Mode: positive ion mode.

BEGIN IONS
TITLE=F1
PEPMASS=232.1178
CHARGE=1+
188.1278 74 C9H18NO3+ loss of CO2
172.1058 5
172.0959 7
171.1013 100 C9H15O3+ loss of CH3NO2
146.1173 13 C7H16NO2+ loss of C3H2O3
128.1070 15 C7H14NO+
120.0656 15 C4H10NO3+
115.0391 12 C5H7O3+
86.0969 20 C5H12N+
73.0291 8 C3H5O2+
END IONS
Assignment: Likely formula C10H17NO5 ([M+H]+, ion C10H18NO5+). Likely class: Carboxylic acids and derivatives. RT 95 s.

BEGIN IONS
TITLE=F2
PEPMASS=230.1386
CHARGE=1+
194.0812 5
172.0966 4 C8H14NO3+ loss of C3H6O
171.1014 100 C9H15O3+ loss of C2H5NO
170.1172 7 C9H16NO2+ loss of C2H4O2
146.1174 51 C7H16NO2+ loss of C4H4O2
141.0909 16 C8H13O2+ loss of C3H7NO2
128.1070 37 C7H14NO+
115.0391 12 C5H7O3+
86.0969 17 C5H12N+
72.0451 12 C3H6NO+
END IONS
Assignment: Likely formula C11H19NO4 ([M+H]+, ion C11H20NO4+). RT 96 s.

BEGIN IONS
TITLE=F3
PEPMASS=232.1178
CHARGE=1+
188.1279 45 C9H18NO3+ loss of CO2
172.0966 13 C8H14NO3+ loss of C2H4O2
171.1013 100 C9H15O3+ loss of CH3NO2
146.1174 14 C7H16NO2+ loss of C3H2O3
130.0498 10 C5H8NO3+
129.0910 20 C7H13O2+
128.1070 32 C7H14NO+
115.0391 12 C5H7O3+
86.0969 35 C5H12N+
72.0450 16 C3H6NO+
END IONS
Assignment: Likely formula C10H17NO5 ([M+H]+, ion C10H18NO5+). Likely class: Carboxylic acids and derivatives. RT 99 s.

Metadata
Listed for the study as a whole: Alternaria sp. CIGOM4, Penicillium echinulatum CONTIG4, Biatriospora sp. CIGOM2, Penicillium sp. CIGOM10
MS platform: Q Exactive Plus
Sample metadata: extract: methanol-chloroform 1:1, defatted with hexane; material: fungal solid rice culture extract
Title: SELECTED DEEP SEA SEDIMENT FUNGI CIGOM 20211012
